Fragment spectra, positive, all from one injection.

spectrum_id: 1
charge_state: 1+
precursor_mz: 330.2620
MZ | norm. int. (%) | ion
145.050 | 46 | C6H9O4+
212.237 | 100 | C14H30N+
230.247 | 6 | C14H32NO+
288.253 | 10 | C16H34NO3+
330.263 | 47 | C18H36NO4+ precursor
Call: Likely formula C18H35NO4 ([M+H]+, ion C18H36NO4+). Estimated probability 0.97. It comes off at 328 s.

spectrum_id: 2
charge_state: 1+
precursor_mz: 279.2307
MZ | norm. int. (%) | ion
57.070 | 39 | C4H9+
67.054 | 67 | C5H7+
81.070 | 100 | C6H9+
85.101 | 30 | C6H13+
95.085 | 98 | C7H11+
107.086 | 36 | C8H11+
109.101 | 71 | C8H13+
113.096 | 38 | C7H13O+
121.101 | 30 | C9H13+
123.117 | 43 | C9H15+
133.101 | 36 | C10H13+
135.117 | 34 | C10H15+
149.023 | 49 | 
279.233 | 53 | C18H31O2+ precursor
Call: The ion is C18H31O2+. Class: Fatty Acyls. Estimated probability 1.00. It comes off at 341 s.

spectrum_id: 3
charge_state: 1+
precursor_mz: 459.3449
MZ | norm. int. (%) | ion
81.070 | 11 | C6H9+
95.085 | 16 | C7H11+
107.085 | 12 | C8H11+
109.101 | 13 | C8H13+
119.085 | 21 | C9H11+
121.101 | 13 | C9H13+
135.117 | 12 | C10H15+
149.133 | 23 | C11H17+
161.132 | 12 | C12H17+
175.149 | 23 | C13H19+
177.164 | 100 | C13H21+
189.164 | 31 | C14H21+
201.163 | 11 | C15H21+
203.179 | 23 | C15H23+
Call: The ion is C29H47O4+. Class: Prenol lipids. Estimated probability 1.00. It comes off at 361 s.

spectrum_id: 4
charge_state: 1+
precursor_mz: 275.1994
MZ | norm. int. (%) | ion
81.070 | 18 | C6H9+
91.054 | 13 | C7H7+
105.070 | 26 | C8H9+
107.085 | 20 | C8H11+
119.085 | 22 | C9H11+
131.086 | 15 | C10H11+
133.101 | 53 | C10H13+
137.060 | 19 | C8H9O2+
145.101 | 20 | C11H13+
147.117 | 44 | C11H15+
159.117 | 15 | C12H15+
212.238 | 20 | 
257.190 | 15 | C18H25O+
275.200 | 100 | C18H27O2+ precursor
Call: The ion is C18H27O2+. Estimated probability 1.00. It comes off at 337 s.

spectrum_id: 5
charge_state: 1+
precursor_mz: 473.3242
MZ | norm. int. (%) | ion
95.085 | 45 | C7H11+
149.096 | 38 | C10H13O+
161.132 | 40 | C12H17+
163.148 | 40 | C12H19+
173.132 | 52 | C13H17+
175.148 | 60 | C13H19+
177.163 | 52 | C13H21+
185.132 | 35 | C14H17+
187.148 | 60 | C14H19+
205.159 | 49 | C14H21O+
233.153 | 100 | C15H21O2+
251.163 | 32 | 
261.148 | 46 | 
473.327 | 65 | C29H45O5+ precursor
Call: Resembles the [M+H]+ spectrum of a known compound (C=C(C)C1CCC2(C(=O)O)CCC3(C)C(CCC4C5(C)CCC(=O)C(C)(C)C5C(O)CC43C)C12, m/z 471.3469); the precursor differs by +O -CH2. Ion C29H45O5+, neutral C29H44O5. The formula is firmer than the structure. It comes off at 327 s.

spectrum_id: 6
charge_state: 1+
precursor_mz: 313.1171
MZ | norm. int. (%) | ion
84.959 | 15 | 
199.039 | 37 | C12H7O3+
217.050 | 100 | C12H9O4+
235.060 | 11 | 
240.066 | 12 | C14H10NO3+
272.258 | 4 | 
Call: Level 4: C17H16N2O4 | [M+H]+. It comes off at 334 s.

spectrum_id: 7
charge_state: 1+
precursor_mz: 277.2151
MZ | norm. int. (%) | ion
67.054 | 8 | C5H7+
79.054 | 16 | C6H7+
81.070 | 18 | C6H9+
93.070 | 31 | C7H9+
95.085 | 14 | C7H11+
107.085 | 25 | C8H11+
111.044 | 12 | C6H7O2+
121.101 | 32 | C9H13+
133.101 | 9 | C10H13+
135.117 | 33 | C10H15+
137.060 | 100 | C8H9O2+
149.132 | 14 | C11H17+
233.129 | 8 | 
277.216 | 14 | C18H29O2+ precursor
Call: The ion is C18H29O2+. Class: Fatty Acyls. Estimated probability 1.00. It comes off at 401 s.

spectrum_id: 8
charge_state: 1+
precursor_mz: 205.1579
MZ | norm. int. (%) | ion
71.049 | 8 | C4H7O+
95.085 | 10 | C7H11+
105.070 | 12 | C8H9+
113.096 | 13 | C7H13O+
113.964 | 9 | 
119.086 | 5 | C9H11+
123.955 | 11 | 
131.086 | 6 | C10H11+
145.101 | 11 | C11H13+
147.117 | 27 | C11H15+
163.018 | 12 | 
181.029 | 4 | 
187.148 | 31 | C14H19+
205.159 | 100 | C14H21O+ precursor
Call: The ion is C14H21O+. Estimated probability 0.99. It comes off at 325 s.

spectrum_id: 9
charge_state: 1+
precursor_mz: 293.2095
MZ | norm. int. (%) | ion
69.070 | 89 | C5H9+
81.070 | 79 | C6H9+
93.070 | 36 | C7H9+
95.085 | 49 | C7H11+
105.070 | 41 | C8H9+
107.086 | 42 | C8H11+
133.101 | 51 | C10H13+
137.060 | 37 | C8H9O2+
147.117 | 35 | C11H15+
149.096 | 39 | C10H13O+
159.117 | 33 | C12H15+
244.254 | 45 | 
275.200 | 100 | C18H27O2+
293.210 | 68 | C18H29O3+ precursor
Call: The ion is C18H29O3+. Class: Fatty Acyls. Estimated probability 1.00. It comes off at 321 s.

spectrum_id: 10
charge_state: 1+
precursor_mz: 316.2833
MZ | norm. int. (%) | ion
70.065 | 10 | C4H8N+
81.070 | 4 | C6H9+
88.076 | 100 | C4H10NO+
95.085 | 4 | C7H11+
106.086 | 21 | C4H12NO2+
116.071 | 6 | 
255.231 | 43 | C16H31O2+
316.284 | 17 | C18H38NO3+ precursor
Call: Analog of Lauryl diethanolamide (CCCCCCCCCCCC(=O)N(CCO)CCO); mass difference +28.0313, +C2H4. So [M+H]+ of C18H37NO3. Most simply C2H4 more (chain two carbons longer, or two methyls), position undetermined. The scaffold is a hypothesis. It comes off at 366 s.

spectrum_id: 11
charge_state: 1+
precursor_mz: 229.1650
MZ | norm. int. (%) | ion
113.964 | 8 | 
115.087 | 100 | C5H11N2O+
131.974 | 4 | 
155.029 | 4 | 
164.984 | 25 | 
188.001 | 10 | 
209.060 | 23 | 
Call: The ion is C10H21N4O2+. Estimated probability 0.99. It comes off at 358 s.

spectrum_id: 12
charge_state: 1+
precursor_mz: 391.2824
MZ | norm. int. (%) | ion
145.101 | 13 | C11H13+
147.117 | 24 | C11H15+
149.133 | 14 | C11H17+
161.132 | 30 | C12H17+
199.148 | 14 | C15H19+
201.164 | 19 | C15H21+
213.163 | 14 | C16H21+
215.179 | 36 | C16H23+
309.257 | 77 | C23H33+
319.241 | 22 | C24H31+
327.268 | 88 | C23H35O+
337.252 | 51 | C24H33O+
355.262 | 100 | C24H35O2+
373.273 | 21 | C24H37O3+
Call: 12-Ketolithocholic acid, C24H38O4, [M+H]+, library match (level 2). SMILES CC(CCC(=O)O)C1CCC2C3CCC4CC(O)CCC4(C)C3CC(=O)C12C. Belongs to Lipids and lipid-like molecules / Steroids and steroid derivatives. It comes off at 351 s.

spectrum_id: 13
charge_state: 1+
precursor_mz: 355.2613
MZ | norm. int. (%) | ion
107.085 | 8 | C8H11+
133.101 | 7 | C10H13+
145.101 | 10 | C11H13+
147.117 | 8 | C11H15+
159.117 | 10 | C12H15+
161.132 | 6 | C12H17+
199.148 | 10 | C15H19+
213.164 | 13 | C16H21+
217.049 | 8 | 
227.142 | 8 | C16H19O+
227.178 | 8 | 
245.154 | 11 | C16H21O2+
319.241 | 6 | C24H31+
355.264 | 100 | C24H35O2+ precursor
Call: The ion is C24H35O2+. Class: Steroids and steroid derivatives. Estimated probability 1.00. It comes off at 339 s.

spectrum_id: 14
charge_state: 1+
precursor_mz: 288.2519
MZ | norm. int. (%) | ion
57.070 | 2 | C4H9+
73.028 | 12 | C3H5O2+
88.076 | 8 | C4H10NO+
102.055 | 17 | C4H8NO2+
116.071 | 58 | C5H10NO2+
193.076 | 6 | 
204.982 | 2 | 
223.994 | 4 | 
224.990 | 11 | 
247.178 | 7 | 
288.253 | 100 | C16H34NO3+ precursor
Call: Likely formula C16H33NO3 ([M+H]+, ion C16H34NO3+). Class: Carboxylic acids and derivatives. Estimated probability 0.92. It comes off at 337 s.
Candidates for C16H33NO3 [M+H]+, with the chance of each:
  2-(dodecylamino)-3-hydroxybutanoic acid, CCCCCCCCCCCCNC(C(=O)O)C(C)O, p=11%
  Lauryl diethanolamide, CCCCCCCCCCCC(=O)N(CCO)CCO, p=8%
  not listed, p=81%

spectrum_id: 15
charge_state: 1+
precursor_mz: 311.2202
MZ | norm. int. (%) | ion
67.054 | 20 | C5H7+
81.070 | 42 | C6H9+
95.085 | 39 | C7H11+
107.085 | 22 | C8H11+
109.101 | 29 | C8H13+
121.101 | 35 | C9H13+
125.096 | 41 | C8H13O+
133.101 | 23 | C10H13+
135.117 | 22 | C10H15+
147.117 | 22 | C11H15+
153.091 | 24 | C9H13O2+
247.205 | 18 | C17H27O+
275.200 | 54 | C18H27O2+
293.211 | 100 | C18H29O3+
Call: The ion is C18H31O4+. Estimated probability 1.00. It comes off at 347 s.

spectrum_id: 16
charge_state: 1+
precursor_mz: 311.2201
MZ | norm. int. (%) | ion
69.070 | 52 | C5H9+
81.070 | 93 | C6H9+
83.085 | 32 | C6H11+
95.086 | 51 | C7H11+
99.080 | 58 | C6H11O+
107.085 | 35 | C8H11+
109.101 | 39 | C8H13+
119.086 | 35 | C9H11+
121.101 | 31 | C9H13+
125.096 | 100 | C8H13O+
133.101 | 30 | C10H13+
135.117 | 34 | C10H15+
275.200 | 88 | C18H27O2+
293.209 | 34 | 
Call: The ion is C18H31O4+. Class: Fatty Acyls. Estimated probability 1.00. It comes off at 322 s.

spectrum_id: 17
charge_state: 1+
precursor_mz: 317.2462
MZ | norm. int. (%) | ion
67.054 | 34 | C5H7+
71.086 | 100 | C5H11+
81.033 | 86 | C5H5O+
81.070 | 32 | C6H9+
83.049 | 20 | C5H7O+
93.070 | 31 | C7H9+
95.085 | 28 | C7H11+
99.080 | 62 | C6H11O+
107.085 | 19 | C8H11+
121.065 | 23 | C8H9O+
121.101 | 21 | C9H13+
127.112 | 20 | C8H15O+
153.128 | 32 | C10H17O+
317.247 | 47 | C21H33O2+ precursor
Call: The ion is C21H33O2+. Estimated probability 0.99. It comes off at 402 s.

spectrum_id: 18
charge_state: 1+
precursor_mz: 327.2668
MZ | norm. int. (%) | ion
81.070 | 6 | C6H9+
95.086 | 10 | C7H11+
107.086 | 14 | C8H11+
109.101 | 7 | C8H13+
121.101 | 8 | C9H13+
147.117 | 17 | C11H15+
149.132 | 10 | C11H17+
161.132 | 18 | C12H17+
199.148 | 8 | C15H19+
201.164 | 18 | C15H21+
213.163 | 8 | C16H21+
215.179 | 100 | C16H23+
309.257 | 44 | C23H33+
327.268 | 66 | C23H35O+ precursor
Call: The ion is C23H35O+. Class: Steroids and steroid derivatives. Estimated probability 1.00. It comes off at 342 s.

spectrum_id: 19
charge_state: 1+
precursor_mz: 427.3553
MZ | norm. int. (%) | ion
81.070 | 38 | C6H9+
95.086 | 54 | C7H11+
107.086 | 32 | C8H11+
109.101 | 44 | C8H13+
119.085 | 60 | C9H11+
121.101 | 31 | C9H13+
149.133 | 34 | C11H17+
161.133 | 37 | C12H17+
175.148 | 35 | C13H19+
189.164 | 49 | C14H21+
201.163 | 48 | C15H21+
217.049 | 37 | 
219.174 | 100 | C15H23O+
307.263 | 49 | C20H35O2+
Call: The ion is C29H47O2+. Class: Prenol lipids. Estimated probability 1.00. It comes off at 392 s.

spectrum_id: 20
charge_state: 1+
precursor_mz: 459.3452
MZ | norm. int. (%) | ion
95.085 | 35 | C7H11+
109.101 | 18 | C8H13+
119.086 | 22 | C9H11+
121.101 | 19 | C9H13+
163.148 | 20 | C12H19+
175.148 | 35 | C13H19+
177.163 | 55 | C13H21+
187.148 | 55 | C14H19+
189.164 | 100 | C14H21+
191.180 | 22 | C14H23+
201.163 | 34 | C15H21+
203.179 | 47 | C15H23+
377.320 | 30 | C28H41+
395.332 | 40 | C28H43O+
Call: Likely formula C29H46O4 ([M+H]+, ion C29H47O4+). Class: Prenol lipids. Estimated probability 0.92. It comes off at 389 s.

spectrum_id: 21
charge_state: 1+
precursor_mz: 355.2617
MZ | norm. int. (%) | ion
145.101 | 39 | C11H13+
147.117 | 5 | C11H15+
149.132 | 15 | C11H17+
159.117 | 4 | C12H15+
199.148 | 7 | C15H19+
201.164 | 4 | C15H21+
213.163 | 5 | C16H21+
215.179 | 5 | C16H23+
245.153 | 6 | C16H21O2+
309.257 | 100 | C23H33+
337.252 | 11 | C24H33O+
355.263 | 39 | C24H35O2+ precursor
Call: The ion is C24H35O2+. Class: Steroids and steroid derivatives. Possibly formed in the source. Estimated probability 1.00. It comes off at 371 s.

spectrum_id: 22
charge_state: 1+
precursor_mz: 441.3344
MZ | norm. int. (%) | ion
95.085 | 60 | C7H11+
107.086 | 30 | C8H11+
109.101 | 47 | C8H13+
119.086 | 82 | C9H11+
121.101 | 52 | C9H13+
133.101 | 31 | C10H13+
135.117 | 28 | C10H15+
147.117 | 33 | C11H15+
149.133 | 55 | C11H17+
161.133 | 44 | C12H17+
175.148 | 72 | C13H19+
177.164 | 79 | C13H21+
189.164 | 100 | C14H21+
203.179 | 89 | C15H23+
Call: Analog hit: Obeticholic acid | CCC1C(O)C2C3CCC(C(C)CCC(=O)O)C3(C)CCC2C2(C)CCC(O)CC12 | [M+H-2H2O]+ | delta +56.0262 | +C3H4O. That gives C29H45O3+. The scaffold is a hypothesis. It comes off at 360 s.

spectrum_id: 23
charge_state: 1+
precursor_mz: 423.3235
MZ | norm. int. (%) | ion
95.085 | 32 | C7H11+
119.085 | 42 | C9H11+
133.101 | 27 | C10H13+
161.132 | 25 | C12H17+
173.132 | 25 | C13H17+
175.148 | 58 | C13H19+
177.164 | 28 | C13H21+
187.148 | 58 | C14H19+
189.164 | 100 | C14H21+
201.164 | 64 | C15H21+
203.179 | 31 | C15H23+
215.179 | 25 | C16H23+
377.320 | 36 | C28H41+
423.326 | 35 | C29H43O2+ precursor
Call: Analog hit: 3-Hydroxy-11-ursen-28,13-olide | CC1CCC23CCC4(C)C5(C)CCC6C(C)(C)C(O)CCC6(C)C5C=CC4(OC2=O)C3C1C | [M+H-H2O]+ | delta -14.0157 | -CH2. Ion formula C29H43O2+. The scaffold is a hypothesis. It comes off at 390 s.

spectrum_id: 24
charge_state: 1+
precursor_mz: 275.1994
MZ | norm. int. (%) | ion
81.070 | 16 | C6H9+
83.086 | 9 | C6H11+
91.054 | 9 | C7H7+
95.085 | 17 | C7H11+
105.070 | 32 | C8H9+
119.085 | 31 | C9H11+
133.101 | 48 | C10H13+
145.101 | 18 | C11H13+
147.117 | 38 | C11H15+
159.117 | 19 | C12H15+
161.029 | 22 | 
212.237 | 9 | 
257.189 | 15 | C18H25O+
275.201 | 100 | C18H27O2+ precursor
Call: The ion is C18H27O2+. Class: Fatty Acyls. Estimated probability 1.00. It comes off at 364 s.

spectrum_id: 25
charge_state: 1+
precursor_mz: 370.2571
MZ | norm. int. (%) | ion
74.024 | 8 | C2H4NO2+
81.070 | 6 | C6H9+
83.085 | 5 | C6H11+
88.039 | 36 | C3H6NO2+
95.086 | 4 | C7H11+
116.034 | 22 | C4H6NO3+
121.101 | 5 | C9H13+
134.045 | 100 | C4H8NO4+
Call: Likely formula C20H35NO5 ([M+H]+, ion C20H36NO5+). Estimated probability 0.98. It comes off at 356 s.

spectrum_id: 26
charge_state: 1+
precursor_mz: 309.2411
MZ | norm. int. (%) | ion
55.055 | 20 | C4H7+
67.054 | 83 | C5H7+
69.070 | 21 | C5H9+
79.054 | 37 | C6H7+
81.070 | 96 | C6H9+
83.085 | 13 | C6H11+
91.054 | 12 | C7H7+
93.070 | 56 | C7H9+
95.085 | 100 | C7H11+
105.070 | 7 | C8H9+
107.085 | 36 | C8H11+
109.101 | 34 | C8H13+
121.101 | 26 | C9H13+
135.117 | 18 | C10H15+
Call: The ion is C19H33O3+. Estimated probability 1.00. It comes off at 407 s.

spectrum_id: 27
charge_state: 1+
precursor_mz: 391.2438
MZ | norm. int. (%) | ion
57.070 | 5 | C4H9+
71.085 | 11 | C5H11+
149.023 | 71 | C8H5O3+
253.141 | 18 | C12H22NaO4+
313.213 | 24 | C19H30NaO2+
331.224 | 45 | C19H32NaO3+
373.234 | 100 | C21H34NaO4+
391.245 | 88 | C21H36NaO5+ precursor
Call: Likely formula C21H36O5 ([M+Na]+, ion C21H36NaO5+). Estimated probability 0.98. It comes off at 395 s.
Candidates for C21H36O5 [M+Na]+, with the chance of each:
  Carboprost, CCCCCC(C)(O)C=CC1C(O)CC(O)C1CC=CCCCC(=O)O, p=17%
  not listed, p=83%

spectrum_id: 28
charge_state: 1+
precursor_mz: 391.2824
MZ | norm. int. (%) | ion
107.086 | 11 | C8H11+
121.101 | 18 | C9H13+
147.117 | 14 | C11H15+
149.023 | 13 | 
161.132 | 11 | C12H17+
201.163 | 13 | C15H21+
215.179 | 67 | C16H23+
261.185 | 12 | C17H25O2+
309.257 | 38 | C23H33+
319.242 | 13 | C24H31+
327.268 | 100 | C23H35O+
337.252 | 21 | C24H33O+
355.263 | 49 | C24H35O2+
373.273 | 13 | C24H37O3+
Call: [M+H]+ of 12-Ketolithocholic acid (C24H38O4); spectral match. CC(CCC(=O)O)C1CCC2C3CCC4CC(O)CCC4(C)C3CC(=O)C12C. Class: Lipids and lipid-like molecules > Steroids and steroid derivatives. It comes off at 341 s.

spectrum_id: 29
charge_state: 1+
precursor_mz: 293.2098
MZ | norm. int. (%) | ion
67.054 | 59 | C5H7+
81.070 | 93 | C6H9+
93.070 | 39 | C7H9+
95.085 | 83 | C7H11+
107.086 | 49 | C8H11+
109.101 | 66 | C8H13+
119.085 | 32 | C9H11+
121.101 | 84 | C9H13+
133.101 | 45 | C10H13+
135.117 | 35 | C10H15+
147.117 | 39 | C11H15+
153.091 | 33 | C9H13O2+
275.201 | 60 | C18H27O2+
293.210 | 100 | C18H29O3+ precursor
Call: The ion is C18H29O3+. Class: Fatty Acyls. Estimated probability 1.00. It comes off at 347 s.

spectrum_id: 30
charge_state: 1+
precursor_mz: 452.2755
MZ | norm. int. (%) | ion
62.060 | 11 | C2H8NO+
280.264 | 4 | C18H34NO+
311.258 | 65 | C19H35O3+
322.310 | 100 | 
Call: lysophosphatidylethanolamine; LPE 16:1; C21H42NO7P; [M+H]+. It comes off at 388 s.

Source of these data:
Organism: Gorilla gorilla
MS platform: Q Exactive
Method: LC-MS/MS, Q Exactive, DDA
Extract: 50% methanol
Material: feces
Title: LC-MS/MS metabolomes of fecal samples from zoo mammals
